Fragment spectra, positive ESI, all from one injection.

MsmsSpectrum(spectrum_id="S1", selected_ion_mz=357.1331, precursor_charge="1+", moz=np.array([357.133, 137.060, 327.122, 295.190, 209.117, 203.070, 307.096, 95.085, 339.122, 167.070, 295.097, 81.070, 151.039, 279.101]), relInt=np.array([999, 568, 509, 485, 416, 393, 355, 260, 238, 226, 223, 222, 219, 216]), annotation=["C20H21O6+ (precursor)", "C8H9O2+", "C19H19O5+", "", "C12H17O3+", "C12H11O3+", "C19H15O4+", "C7H11+", "C20H19O5+", "C9H11O3+", "C18H15O4+", "C6H9+", "C8H7O3+", "C18H15O3+"])
The ion is C20H21O6+. Estimated probability 1.00. It comes off at 4.3 min.
Chance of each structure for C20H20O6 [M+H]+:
Balanophonin, COc1cc(C2Oc3c(OC)cc(C=CC=O)cc3C2CO)ccc1O (0.11)
other (0.89)

MsmsSpectrum(spectrum_id="S2", selected_ion_mz=125.0960, precursor_charge="1+", moz=np.array([125.096, 107.085, 83.049, 97.065, 79.054, 81.070, 69.034, 97.028, 55.055, 108.044, 80.049, 84.960, 84.044, 69.070]), relInt=np.array([999, 561, 494, 302, 204, 204, 190, 177, 148, 122, 105, 105, 98, 78]), annotation=["", "C8H11+", "C5H7O+", "C6H9O+", "C6H7+", "C6H9+", "C4H5O+", "", "C4H7+", "", "", "", "", "C5H9+"])
The ion is C8H13O+. Estimated probability 1.00. It comes off at 4.3 min.

MsmsSpectrum(spectrum_id="S3", selected_ion_mz=183.1015, precursor_charge="1+", moz=np.array([123.044, 95.049, 155.070, 165.091, 125.060, 123.080, 113.964, 183.102, 137.096, 140.047, 131.974, 95.085, 99.044, 93.070]), relInt=np.array([999, 518, 461, 451, 360, 321, 312, 281, 241, 215, 214, 190, 168, 156]), annotation=["C7H7O2+", "C6H7O+", "C8H11O3+", "C10H13O2+", "C7H9O2+", "C8H11O+", "", "C10H15O3+ (precursor)", "C9H13O+", "C7H8O3+•", "", "C7H11+", "C5H7O2+", "C7H9+"])
The ion is C10H15O3+. Estimated probability 1.00. It comes off at 4.3 min.

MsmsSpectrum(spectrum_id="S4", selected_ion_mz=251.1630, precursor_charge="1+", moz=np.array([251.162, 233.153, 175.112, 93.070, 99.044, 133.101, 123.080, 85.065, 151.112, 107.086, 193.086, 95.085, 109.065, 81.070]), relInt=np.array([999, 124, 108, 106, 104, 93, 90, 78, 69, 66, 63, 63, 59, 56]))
No annotation. It comes off at 4.3 min.

MsmsSpectrum(spectrum_id="S5", selected_ion_mz=301.1069, precursor_charge="1+", moz=np.array([301.107, 269.081, 241.086, 181.065, 213.091, 273.112, 195.080, 119.049, 226.062, 209.060, 223.075, 91.054, 149.060, 251.070]), relInt=np.array([999, 263, 170, 135, 122, 97, 77, 66, 63, 60, 53, 53, 51, 47]), annotation=["C17H17O5+ (precursor)", "C16H13O4+", "C15H13O3+", "C13H9O+", "C14H13O2+", "C16H17O4+", "C14H11O+", "C8H7O+", "C14H10O3+•", "C14H9O2+", "C15H11O2+", "C7H7+", "C9H9O2+", "C16H11O3+"])
Ion C17H17O5+, likely [M+H]+ of C17H16O5; structure open. Estimated probability 0.96. It comes off at 4.3 min.

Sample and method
Source given for the study: built environment
MS platform: Q Exactive
Preparation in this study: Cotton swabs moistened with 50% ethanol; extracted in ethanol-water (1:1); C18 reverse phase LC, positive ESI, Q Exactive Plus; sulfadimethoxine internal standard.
Surface location: elevator_callButton
Method: C18 positive ESI Q Exactive Plus
Extract: 50% ethanol
Material: plastic surface swab
Setting: office building
Data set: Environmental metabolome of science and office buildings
